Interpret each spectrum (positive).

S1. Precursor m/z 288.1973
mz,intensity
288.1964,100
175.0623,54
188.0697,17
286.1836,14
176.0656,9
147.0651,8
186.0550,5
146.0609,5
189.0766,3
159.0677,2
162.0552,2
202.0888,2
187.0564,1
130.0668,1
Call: Composition C18H26NO2+; not identified further. Likely class: Quinolines and derivatives. (p = 1.00). Elutes at 4.7 min.
Peak formulas, by exact mass: m/z 146.0609 C9H8NO+ | m/z 188.0697 C11H10NO2+ | m/z 288.1964 precursor

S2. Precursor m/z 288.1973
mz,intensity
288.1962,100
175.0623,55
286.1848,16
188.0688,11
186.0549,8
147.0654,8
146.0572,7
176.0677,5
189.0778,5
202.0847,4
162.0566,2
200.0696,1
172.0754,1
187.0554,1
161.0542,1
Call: Composition C18H26NO2+; not identified further. Likely class: Quinolines and derivatives. (p = 1.00). Elutes at 4.8 min.
Peak formulas, by exact mass: m/z 188.0688 C11H10NO2+ | m/z 202.0847 C12H12NO2+ | m/z 288.1962 precursor

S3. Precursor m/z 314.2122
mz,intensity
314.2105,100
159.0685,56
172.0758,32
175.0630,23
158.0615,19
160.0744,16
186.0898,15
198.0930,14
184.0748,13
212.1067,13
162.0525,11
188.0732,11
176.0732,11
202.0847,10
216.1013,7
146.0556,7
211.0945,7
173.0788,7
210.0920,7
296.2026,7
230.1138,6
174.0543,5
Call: C20H28NO2+; most likely C20H27NO2 as [M+H]+. No structure assigned. Likely class: Quinolines and derivatives. (p = 0.91). Elutes at 4.8 min.
Structure candidates for C20H27NO2 [M+H]+, most likely first: 2-((Z)-undec-4'-enyl)-4-hydroxyquinoline N-oxide, CCCCCCC=CCCCc1cc(O)c2ccccc2[n+]1[O-], p=30% | other, p=70%
Peak formulas, by exact mass: m/z 158.0615 C10H8NO+ | m/z 172.0758 C11H10NO+ | m/z 174.0543 C10H8NO2+ | m/z 184.0748 C12H10NO+ | m/z 186.0898 C12H12NO+ | m/z 198.0930 C13H12NO+ | m/z 202.0847 C12H12NO2+ | m/z 212.1067 C14H14NO+ | m/z 216.1013 C13H14NO2+ | m/z 296.2026 C20H26NO+ | m/z 314.2105 precursor

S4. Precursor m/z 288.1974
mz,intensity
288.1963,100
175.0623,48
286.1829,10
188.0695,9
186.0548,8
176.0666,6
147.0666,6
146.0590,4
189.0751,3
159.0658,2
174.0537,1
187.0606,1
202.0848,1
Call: Composition C18H26NO2+; not identified further. Likely class: Quinolines and derivatives. (p = 1.00). Elutes at 4.9 min.
Peak formulas, by exact mass: m/z 146.0590 C9H8NO+ | m/z 188.0695 C11H10NO2+ | m/z 288.1963 precursor

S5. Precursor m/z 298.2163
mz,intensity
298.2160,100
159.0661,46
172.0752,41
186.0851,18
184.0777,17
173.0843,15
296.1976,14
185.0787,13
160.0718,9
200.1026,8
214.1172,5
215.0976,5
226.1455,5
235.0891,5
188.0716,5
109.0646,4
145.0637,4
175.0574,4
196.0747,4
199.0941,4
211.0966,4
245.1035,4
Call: C20H28NO+; most likely C20H27NO as [M+H]+. No structure assigned. Likely class: Quinolines and derivatives. (p = 0.91). Elutes at 4.9 min.
Structure candidates for C20H27NO [M+H]+, most likely first: 2-[(Z)-undec-4-enyl]-1H-quinolin-4-one, CCCCCCC=CCCCc1cc(=O)c2ccccc2[nH]1, p=32% | other, p=68%
Peak formulas, by exact mass: m/z 109.0646 C7H9O+ | m/z 145.0637 C10H9O+ | m/z 172.0752 C11H10NO+ | m/z 184.0777 C12H10NO+ | m/z 298.2160 precursor

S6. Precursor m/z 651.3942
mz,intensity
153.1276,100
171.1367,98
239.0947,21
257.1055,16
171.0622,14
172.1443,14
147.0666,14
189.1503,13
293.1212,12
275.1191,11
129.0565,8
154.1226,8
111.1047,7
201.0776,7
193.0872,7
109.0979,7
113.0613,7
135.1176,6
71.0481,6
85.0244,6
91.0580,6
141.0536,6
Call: C32H59O13+; most likely C32H58O13 as [M+H]+. No structure assigned. Likely class: Fatty Acyls. (p = 0.95). Elutes at 4.9 min.
Structure candidates for C32H58O13 [M+H]+, most likely first: Rha-Rha-C10-C10, CCCCCCCC(CC(=O)O)OC(=O)CC(CCCCCCC)OC1OC(C)C(O)C(O)C1OC1OC(C)C(O)C(O)C1O, p=49% | CCCCCCCC(CC(=O)O)OC(=O)CC(CCCCCCC)OC1OC(C)C(O)C(OC2OC(C)C(O)C(O)C2O)C1O, p=10% | other, p=41%
Peak formulas, by exact mass: m/z 71.0481 C4H7O+ | m/z 113.0613 C6H9O2+ | m/z 129.0565 C6H9O3+ | m/z 135.1176 C10H15+ | m/z 141.0536 C7H9O3+ | m/z 147.0666 C6H11O4+ | m/z 153.1276 C10H17O+ | m/z 171.1367 C10H19O2+ | m/z 189.1503 C10H21O3+ | m/z 193.0872 C11H13O3+ | m/z 201.0776 C9H13O5+ | m/z 293.1212 C12H21O8+

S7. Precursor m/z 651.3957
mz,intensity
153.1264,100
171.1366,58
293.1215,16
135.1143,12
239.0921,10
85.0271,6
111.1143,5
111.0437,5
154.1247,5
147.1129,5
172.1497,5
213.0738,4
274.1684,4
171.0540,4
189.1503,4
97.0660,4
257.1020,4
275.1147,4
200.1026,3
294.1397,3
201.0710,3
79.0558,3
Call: Composition C32H59O13+; not identified further. Likely class: Fatty Acyls. (p = 1.00). Elutes at 5.0 min.
Peak formulas, by exact mass: m/z 85.0271 C4H5O2+ | m/z 111.0437 C6H7O2+ | m/z 153.1264 C10H17O+ | m/z 171.1366 C10H19O2+ | m/z 213.0738 C10H13O5+ | m/z 239.0921 C12H15O5+ | m/z 293.1215 C12H21O8+

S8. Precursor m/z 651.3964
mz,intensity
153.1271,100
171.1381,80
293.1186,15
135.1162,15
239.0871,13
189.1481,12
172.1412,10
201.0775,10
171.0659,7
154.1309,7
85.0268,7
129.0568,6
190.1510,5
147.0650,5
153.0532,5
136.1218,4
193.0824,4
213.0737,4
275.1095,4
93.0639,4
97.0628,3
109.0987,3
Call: Composition C32H59O13+; not identified further. Likely class: Fatty Acyls. (p = 1.00). Elutes at 5.0 min.
Peak formulas, by exact mass: m/z 85.0268 C4H5O2+ | m/z 135.1162 C10H15+ | m/z 147.0650 C6H11O4+ | m/z 153.0532 C8H9O3+ | m/z 153.1271 C10H17O+ | m/z 171.0659 C8H11O4+ | m/z 171.1381 C10H19O2+ | m/z 189.1481 C10H21O3+ | m/z 201.0775 C9H13O5+ | m/z 239.0871 C19H11+ | m/z 293.1186 C19H17O3+

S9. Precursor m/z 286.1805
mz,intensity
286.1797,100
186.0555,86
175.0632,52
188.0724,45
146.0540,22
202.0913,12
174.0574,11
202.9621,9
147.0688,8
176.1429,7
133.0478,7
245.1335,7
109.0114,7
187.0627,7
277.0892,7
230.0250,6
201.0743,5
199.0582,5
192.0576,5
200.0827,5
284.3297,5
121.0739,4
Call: C18H24NO2+; most likely C18H23NO2 as [M+H]+. No structure assigned. Likely class: Quinolines and derivatives. (p = 0.92). Elutes at 5.2 min.
Structure candidates for C18H23NO2 [M+H]+, most likely first: 1-hydroxy-2-(non-1-en-1-yl)quinolin-4-one, CCCCCCCC=Cc1cc(=O)c2ccccc2n1O, p=25% | CCCCCCCC=Cc1[nH]c2ccccc2c(=O)c1O (in silico), p=9% | other, p=66%
Peak formulas, by exact mass: m/z 176.1429 C12H18N+ | m/z 186.0555 C11H8NO2+ | m/z 188.0724 C11H10NO2+ | m/z 286.1797 precursor

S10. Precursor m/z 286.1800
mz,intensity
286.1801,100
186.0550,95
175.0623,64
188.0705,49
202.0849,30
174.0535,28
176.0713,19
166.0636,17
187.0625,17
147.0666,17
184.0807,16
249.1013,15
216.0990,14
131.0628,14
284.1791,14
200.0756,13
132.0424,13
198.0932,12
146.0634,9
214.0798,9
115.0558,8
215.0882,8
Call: C18H24NO2+; most likely C18H23NO2 as [M+H]+. No structure assigned. Likely class: Quinolines and derivatives. (p = 0.92). Elutes at 5.5 min.
Structure candidates for C18H23NO2 [M+H]+, most likely first: 1-hydroxy-2-(non-1-en-1-yl)quinolin-4-one, CCCCCCCC=Cc1cc(=O)c2ccccc2n1O, p=30% | CCCCCCCC=Cc1[nH]c2ccccc2c(=O)c1O (in silico), p=12% | other, p=58%
Peak formulas, by exact mass: m/z 115.0558 C9H7+ | m/z 174.0535 C10H8NO2+ | m/z 176.0713 C10H10NO2+ | m/z 186.0550 C11H8NO2+ | m/z 188.0705 C11H10NO2+ | m/z 198.0932 C13H12NO+ | m/z 202.0849 C12H12NO2+ | m/z 286.1801 precursor

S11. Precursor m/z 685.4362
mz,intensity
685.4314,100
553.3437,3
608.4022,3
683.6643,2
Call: Tris(2,4-di-tert-butylphenyl)phosphate, CC(C)(C)c1ccc(OP(=O)(Oc2ccc(C(C)(C)C)cc2C(C)(C)C)Oc2ccc(C(C)(C)C)cc2C(C)(C)C)c(C(C)(C)C)c1; C42H63O4P, [M+Na]+. No standard was run. This ion alone may not settle the call. (p = 0.93). Elutes at 7.8 min.

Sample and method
Sample origin: Pseudomonas aeruginosa
Acquired on: microTOF LC
Genotype: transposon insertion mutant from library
Strain: PA14
Extract: ethyl acetate/methanol
Title: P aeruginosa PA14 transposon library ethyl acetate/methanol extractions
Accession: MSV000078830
